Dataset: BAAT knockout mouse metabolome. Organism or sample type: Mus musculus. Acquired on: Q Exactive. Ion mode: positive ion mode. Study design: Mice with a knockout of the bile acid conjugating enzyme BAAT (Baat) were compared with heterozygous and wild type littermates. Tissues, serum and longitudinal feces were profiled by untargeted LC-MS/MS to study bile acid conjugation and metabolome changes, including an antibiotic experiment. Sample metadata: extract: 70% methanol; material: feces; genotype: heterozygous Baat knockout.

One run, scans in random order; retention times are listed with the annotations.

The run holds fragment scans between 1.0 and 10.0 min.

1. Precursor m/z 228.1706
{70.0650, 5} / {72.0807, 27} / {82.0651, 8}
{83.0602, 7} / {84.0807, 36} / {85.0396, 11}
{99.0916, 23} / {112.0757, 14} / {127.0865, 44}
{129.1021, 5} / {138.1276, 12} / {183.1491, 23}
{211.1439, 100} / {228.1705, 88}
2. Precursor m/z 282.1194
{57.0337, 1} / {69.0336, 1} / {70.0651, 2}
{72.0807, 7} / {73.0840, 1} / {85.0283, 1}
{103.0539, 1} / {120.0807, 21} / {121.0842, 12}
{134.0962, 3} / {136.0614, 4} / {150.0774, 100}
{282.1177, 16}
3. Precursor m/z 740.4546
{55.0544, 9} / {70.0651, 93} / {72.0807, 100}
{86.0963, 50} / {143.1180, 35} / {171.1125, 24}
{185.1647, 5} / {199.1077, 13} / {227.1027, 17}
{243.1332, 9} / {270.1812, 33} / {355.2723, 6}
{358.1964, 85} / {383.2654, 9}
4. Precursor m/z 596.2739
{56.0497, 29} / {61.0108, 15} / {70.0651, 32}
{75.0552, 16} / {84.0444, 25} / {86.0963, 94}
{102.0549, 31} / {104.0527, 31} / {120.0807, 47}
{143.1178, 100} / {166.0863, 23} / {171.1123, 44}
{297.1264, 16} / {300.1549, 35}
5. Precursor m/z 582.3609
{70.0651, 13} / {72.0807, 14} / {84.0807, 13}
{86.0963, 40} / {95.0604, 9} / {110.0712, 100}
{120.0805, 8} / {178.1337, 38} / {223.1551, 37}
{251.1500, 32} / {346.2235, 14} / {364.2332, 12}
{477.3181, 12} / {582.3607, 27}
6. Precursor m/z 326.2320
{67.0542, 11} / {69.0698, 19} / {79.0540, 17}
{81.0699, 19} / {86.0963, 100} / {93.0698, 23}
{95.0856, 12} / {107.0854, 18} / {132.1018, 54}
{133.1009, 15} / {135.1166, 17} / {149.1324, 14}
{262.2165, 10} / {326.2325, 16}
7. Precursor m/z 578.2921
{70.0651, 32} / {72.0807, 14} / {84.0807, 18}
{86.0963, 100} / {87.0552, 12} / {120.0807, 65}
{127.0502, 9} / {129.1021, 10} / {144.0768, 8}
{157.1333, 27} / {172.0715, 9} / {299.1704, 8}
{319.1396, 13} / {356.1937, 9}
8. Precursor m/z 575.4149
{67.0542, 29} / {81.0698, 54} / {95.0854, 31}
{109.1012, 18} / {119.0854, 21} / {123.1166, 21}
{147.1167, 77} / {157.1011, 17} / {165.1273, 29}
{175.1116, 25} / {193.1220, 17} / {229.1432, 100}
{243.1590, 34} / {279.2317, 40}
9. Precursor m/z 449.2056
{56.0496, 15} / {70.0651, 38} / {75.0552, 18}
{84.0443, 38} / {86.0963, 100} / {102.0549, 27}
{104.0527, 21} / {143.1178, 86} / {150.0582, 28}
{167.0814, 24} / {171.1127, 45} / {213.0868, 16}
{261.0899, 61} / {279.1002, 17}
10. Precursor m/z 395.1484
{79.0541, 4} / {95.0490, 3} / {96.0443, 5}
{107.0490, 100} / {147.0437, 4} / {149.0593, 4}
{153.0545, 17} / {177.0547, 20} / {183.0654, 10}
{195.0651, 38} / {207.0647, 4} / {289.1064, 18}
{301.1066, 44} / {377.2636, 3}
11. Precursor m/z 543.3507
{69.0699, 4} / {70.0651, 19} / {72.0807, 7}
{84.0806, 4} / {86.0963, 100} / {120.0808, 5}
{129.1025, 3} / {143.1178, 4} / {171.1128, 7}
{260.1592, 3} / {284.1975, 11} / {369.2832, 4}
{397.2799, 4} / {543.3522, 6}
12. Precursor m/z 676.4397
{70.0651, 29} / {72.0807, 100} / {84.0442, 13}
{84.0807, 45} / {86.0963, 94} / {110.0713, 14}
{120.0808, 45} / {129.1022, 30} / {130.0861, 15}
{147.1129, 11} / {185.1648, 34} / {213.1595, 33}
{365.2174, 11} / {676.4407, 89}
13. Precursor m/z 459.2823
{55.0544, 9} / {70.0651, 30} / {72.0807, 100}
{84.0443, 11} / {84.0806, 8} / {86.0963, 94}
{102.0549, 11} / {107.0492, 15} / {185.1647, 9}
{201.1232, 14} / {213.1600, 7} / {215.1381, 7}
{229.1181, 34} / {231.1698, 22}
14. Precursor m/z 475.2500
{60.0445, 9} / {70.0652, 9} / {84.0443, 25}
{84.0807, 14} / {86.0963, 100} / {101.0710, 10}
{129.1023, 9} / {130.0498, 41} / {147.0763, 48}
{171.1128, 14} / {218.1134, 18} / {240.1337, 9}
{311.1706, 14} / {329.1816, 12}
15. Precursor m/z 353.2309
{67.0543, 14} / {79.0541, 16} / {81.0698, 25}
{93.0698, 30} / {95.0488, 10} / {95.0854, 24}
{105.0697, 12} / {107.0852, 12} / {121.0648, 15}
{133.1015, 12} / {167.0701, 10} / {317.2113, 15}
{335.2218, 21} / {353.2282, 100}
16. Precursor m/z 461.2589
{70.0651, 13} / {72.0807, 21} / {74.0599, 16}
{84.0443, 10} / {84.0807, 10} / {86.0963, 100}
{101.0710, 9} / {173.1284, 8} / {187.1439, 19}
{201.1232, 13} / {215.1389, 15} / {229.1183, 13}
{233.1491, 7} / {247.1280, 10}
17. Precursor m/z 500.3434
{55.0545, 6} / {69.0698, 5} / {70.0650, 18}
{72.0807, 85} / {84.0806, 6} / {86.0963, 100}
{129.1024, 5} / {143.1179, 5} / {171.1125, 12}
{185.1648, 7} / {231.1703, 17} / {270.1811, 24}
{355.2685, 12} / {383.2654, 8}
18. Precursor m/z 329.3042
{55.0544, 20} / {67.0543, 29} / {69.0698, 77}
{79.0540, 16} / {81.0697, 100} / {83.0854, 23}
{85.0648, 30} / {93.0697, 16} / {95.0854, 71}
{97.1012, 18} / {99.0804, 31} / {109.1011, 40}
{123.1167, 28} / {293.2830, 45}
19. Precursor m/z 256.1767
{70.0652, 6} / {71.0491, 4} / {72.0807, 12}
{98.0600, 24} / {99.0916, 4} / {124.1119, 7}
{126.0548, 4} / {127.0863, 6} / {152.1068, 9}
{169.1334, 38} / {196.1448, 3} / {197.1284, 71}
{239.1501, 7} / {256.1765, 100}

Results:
1 (228.1706): Composition C11H22N3O2+; not identified further. Likely class: Carboxylic acids and derivatives. RT 1.1 min.
Ranked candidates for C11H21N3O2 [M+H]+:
  3-(4-aminobutyl)-6-propan-2-ylpiperazine-2,5-dione, CC(C)C1NC(=O)C(CCCCN)NC1=O (in silico): 0.10
  not listed: 0.90
Annotated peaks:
  70.0650 C4H8N+
  72.0807 C4H10N+
  82.0651 C5H8N+
  83.0602 C4H7N2+
  84.0807 C5H10N+
  85.0396 C3H5N2O+
  99.0916 C5H11N2+
  112.0757 C6H10NO+
  127.0865 C6H11N2O+
  129.1021 C6H13N2O+ loss of C5H9NO
  138.1276 C9H16N+ loss of C2H6N2O2
  183.1491 C10H19N2O+ loss of CH3NO
  211.1439 C11H19N2O2+ loss of NH3
  228.1705 C11H22N3O2+ precursor
2 (282.1194): Composition C11H16N5O4+; not identified further. Likely class: Purine nucleosides. RT 1.3 min.
Annotated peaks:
  72.0807 C4H10N+
  120.0807 C8H10N+
  136.0614 C5H6N5+
  150.0774 C6H8N5+
  282.1177 C11H16N5O4+ precursor
3 (740.4546): Composition C35H62N7O10+; not identified further. RT 4.9 min.
Annotated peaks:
  55.0544 C4H7+
  70.0651 C4H8N+
  72.0807 C4H10N+
  86.0963 C5H12N+
  143.1180 C7H15N2O+
  171.1125 C8H15N2O2+
  185.1647 C10H21N2O+
  199.1077 C9H15N2O3+
  227.1027 C10H15N2O4+
  243.1332 C11H19N2O4+
  270.1812 C13H24N3O3+
  358.1964 C16H28N3O6+
  383.2654 C19H35N4O4+
4 (596.2739): Likely formula C27H41N5O8S ([M+H]+, ion C27H42N5O8S+). Likely class: Polypeptides. RT 4.5 min.
Ranked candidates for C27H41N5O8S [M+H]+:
  CCC(C)C(NC(=O)CN)C(=O)NC(CCC(=O)O)C(=O)NC(CCSC)C(=O)NC(Cc1ccccc1)C(=O)O (in silico): 0.12
  not listed: 0.88
Annotated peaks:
  56.0497 C3H6N+
  61.0108 C2H5S+
  70.0651 C4H8N+
  75.0552 C2H7N2O+
  84.0444 C4H6NO+
  86.0963 C5H12N+
  102.0549 C4H8NO2+
  104.0527 C4H10NS+
  120.0807 C8H10N+
  143.1178 C7H15N2O+
  166.0863 C9H12NO2+
  171.1123 C8H15N2O2+
  300.1549 C13H22N3O5+
5 (582.3609): Likely formula C27H47N7O7 ([M+H]+, ion C27H48N7O7+). RT 3.9 min.
Annotated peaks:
  70.0651 C4H8N+
  72.0807 C4H10N+
  84.0807 C5H10N+
  86.0963 C5H12N+
  95.0604 C5H7N2+
  110.0712 C5H8N3+
  120.0805 C8H10N+
  178.1337 C10H16N3+
  223.1551 C11H19N4O+
  251.1500 C12H19N4O2+
  346.2235 C18H28N5O2+
  477.3181 C24H41N6O4+
  582.3607 C27H48N7O7+ precursor
6 (326.2320): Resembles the [M+H]+ spectrum of FA 11:1 amide of leucine (m/z 298.2377); the precursor differs by +CO. That gives C18H31NO4 ([M+H]+). The formula is firmer than the structure. RT 5.7 min.
Annotated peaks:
  67.0542 C5H7+
  69.0698 C5H9+
  79.0540 C6H7+
  81.0699 C6H9+
  86.0963 C5H12N+
  93.0698 C7H9+
  95.0856 C7H11+
  107.0854 C8H11+
  132.1018 C6H14NO2+
  149.1324 C11H17+
  326.2325 C18H32NO4+ precursor
7 (578.2921): Likely formula C26H39N7O8 ([M+H]+, ion C26H40N7O8+). Likely class: Polypeptides. RT 3.8 min.
Annotated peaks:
  70.0651 C4H8N+
  72.0807 C4H10N+
  84.0807 C5H10N+
  86.0963 C5H12N+
  87.0552 C3H7N2O+
  120.0807 C8H10N+
  127.0502 C5H7N2O2+
  129.1021 C6H13N2O+
  144.0768 C5H10N3O2+
  157.1333 C8H17N2O+
  172.0715 C6H10N3O3+
8 (575.4149): Likely formula C31H58O9 ([M+H]+, ion C31H59O9+). Likely class: Fatty Acyls. RT 6.9 min.
Annotated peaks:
  67.0542 C5H7+
  81.0698 C6H9+
  95.0854 C7H11+
  109.1012 C8H13+
  119.0854 C9H11+
  123.1166 C9H15+
  147.1167 C11H15+
  157.1011 C12H13+
  165.1273 C11H17O+
  175.1116 C12H15O+
  193.1220 C12H17O2+
  229.1432 C12H21O4+
  243.1590 C13H23O4+
  279.2317 C18H31O2+
9 (449.2056): Likely formula C18H32N4O7S ([M+H]+, ion C18H33N4O7S+). Likely class: Polypeptides. RT 3.8 min.
Ranked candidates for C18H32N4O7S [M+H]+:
  CCC(C)C(NC(=O)CN)C(=O)NC(CCC(=O)O)C(=O)NC(CCSC)C(=O)O (in silico): 0.14
  not listed: 0.86
Annotated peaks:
  56.0496 C3H6N+
  70.0651 C4H8N+
  75.0552 C2H7N2O+
  84.0443 C4H6NO+
  86.0963 C5H12N+
  102.0549 C4H8NO2+
  104.0527 C4H10NS+
  143.1178 C7H15N2O+
  150.0582 C5H12NO2S+
  167.0814 C8H11N2O2+
  171.1127 C8H15N2O2+
  213.0868 C9H13N2O4+
  261.0899 C10H17N2O4S+
  279.1002 C10H19N2O5S+
10 (395.1484): Composition C23H23O6+; not identified further. RT 6.4 min.
Annotated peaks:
  107.0490 C7H7O+
  153.0545 C8H9O3+
  177.0547 C10H9O3+
  183.0654 C9H11O4+
  195.0651 C10H11O4+
  289.1064 C16H17O5+
  301.1066 C17H17O5+ loss of C6H6O
11 (543.3507): Likely formula C25H46N6O7 ([M+H]+, ion C25H47N6O7+). RT 4.4 min.
Annotated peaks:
  69.0699 C5H9+
  70.0651 C4H8N+
  72.0807 C4H10N+
  84.0806 C5H10N+
  86.0963 C5H12N+
  120.0808 C8H10N+
  171.1128 C8H15N2O2+
  284.1975 C14H26N3O3+
  543.3522 C25H47N6O7+ precursor
12 (676.4397): Likely formula C34H57N7O7 ([M+H]+, ion C34H58N7O7+). RT 4.0 min.
Annotated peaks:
  70.0651 C4H8N+
  72.0807 C4H10N+
  84.0442 C4H6NO+
  84.0807 C5H10N+
  86.0963 C5H12N+
  110.0713 C5H8N3+
  120.0808 C8H10N+
  129.1022 C6H13N2O+
  130.0861 C6H12NO2+
  147.1129 C6H15N2O2+
  185.1648 C10H21N2O+
  213.1595 C11H21N2O2+
  365.2174 C18H29N4O4+
  676.4407 C34H58N7O7+ precursor
13 (459.2823): Likely formula C21H38N4O7 ([M+H]+, ion C21H39N4O7+). Likely class: Polypeptides. RT 4.0 min.
Ranked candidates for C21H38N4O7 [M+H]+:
  CC(C)CC(NC(=O)C(NC(=O)C(N)CCC(=O)O)C(C)C)C(=O)NC(C(=O)O)C(C)C (in silico): 0.16
  not listed: 0.84
Annotated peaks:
  55.0544 C4H7+
  70.0651 C4H8N+
  72.0807 C4H10N+
  84.0443 C4H6NO+
  84.0806 C5H10N+
  86.0963 C5H12N+
  102.0549 C4H8NO2+
  107.0492 C7H7O+
  185.1647 C10H21N2O+
  201.1232 C9H17N2O3+
  213.1600 C11H21N2O2+
  215.1381 C10H19N2O3+
  229.1181 C10H17N2O4+
  231.1698 C11H23N2O3+
14 (475.2500): Likely formula C19H34N6O8 ([M+H]+, ion C19H35N6O8+). Likely class: Polypeptides. RT 1.1 min.
Annotated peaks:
  60.0445 C2H6NO+
  70.0652 C4H8N+
  84.0443 C4H6NO+
  84.0807 C5H10N+
  86.0963 C5H12N+
  101.0710 C4H9N2O+
  129.1023 C6H13N2O+
  130.0498 C5H8NO3+
  147.0763 C5H11N2O3+
  171.1128 C8H15N2O2+
  218.1134 C8H16N3O4+
  240.1337 C11H18N3O3+
  329.1816 C14H25N4O5+
15 (353.2309): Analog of Isomuronic acid (CC(=O)CCCCCCCCCCCCCC1OC(=O)C(C)=C1C(=O)O); mass difference -14.0157, -CH2. That gives C20H32O5 ([M+H]+). The link is tentative. RT 5.9 min.
Annotated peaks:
  67.0543 C5H7+
  79.0541 C6H7+
  81.0698 C6H9+
  93.0698 C7H9+
  95.0488 C6H7O+
  95.0854 C7H11+
  105.0697 C8H9+
  107.0852 C8H11+
  121.0648 C8H9O+
  133.1015 C10H13+
  317.2113 C20H29O3+ loss of 2 H2O
  335.2218 C20H31O4+ loss of H2O
  353.2282 C20H33O5+ precursor
16 (461.2589): Likely formula C20H36N4O8 ([M+H]+, ion C20H37N4O8+). RT 3.8 min.
Annotated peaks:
  70.0651 C4H8N+
  72.0807 C4H10N+
  74.0599 C3H8NO+
  84.0443 C4H6NO+
  84.0807 C5H10N+
  86.0963 C5H12N+
  101.0710 C4H9N2O+
  173.1284 C8H17N2O2+
  187.1439 C9H19N2O2+
  201.1232 C9H17N2O3+
  215.1389 C10H19N2O3+
  229.1183 C10H17N2O4+
  233.1491 C10H21N2O4+
  247.1280 C10H19N2O5+
17 (500.3434): Likely formula C24H45N5O6 ([M+H]+, ion C24H46N5O6+). Likely class: Polypeptides. RT 4.4 min.
Annotated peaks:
  55.0545 C4H7+
  69.0698 C5H9+
  70.0650 C4H8N+
  72.0807 C4H10N+
  84.0806 C5H10N+
  86.0963 C5H12N+
  129.1024 C6H13N2O+
  143.1179 C7H15N2O+
  171.1125 C8H15N2O2+
  185.1648 C10H21N2O+
  231.1703 C11H23N2O3+
  270.1811 C13H24N3O3+
  383.2654 C19H35N4O4+
18 (329.3042): Likely formula C20H40O3 ([M+H]+, ion C20H41O3+). RT 5.8 min.
Annotated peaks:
  55.0544 C4H7+
  67.0543 C5H7+
  69.0698 C5H9+
  79.0540 C6H7+
  81.0697 C6H9+
  83.0854 C6H11+
  85.0648 C5H9O+
  93.0697 C7H9+
  95.0854 C7H11+
  97.1012 C7H13+
  99.0804 C6H11O+
  109.1011 C8H13+
  123.1167 C9H15+
  293.2830 C20H37O+ loss of 2 H2O
19 (256.1767): Likely formula C11H21N5O2 ([M+H]+, ion C11H22N5O2+). RT 1.3 min.
Ranked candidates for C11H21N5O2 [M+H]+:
  CC(C)C1NC(=O)C(CCCNC(=N)N)NC1=O (in silico): 0.20
  not listed: 0.80
Annotated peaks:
  70.0652 C4H8N+
  71.0491 C4H7O+
  72.0807 C4H10N+
  98.0600 C5H8NO+
  99.0916 C5H11N2+
  124.1119 C8H14N+
  126.0548 C6H8NO2+
  127.0863 C6H11N2O+
  152.1068 C9H14NO+
  169.1334 C9H17N2O+ loss of C2H5N3O
  196.1448 C10H18N3O+ loss of CH4N2O
  197.1284 C10H17N2O2+ loss of CH5N3
  239.1501 C11H19N4O2+ loss of NH3
  256.1765 C11H22N5O2+ precursor
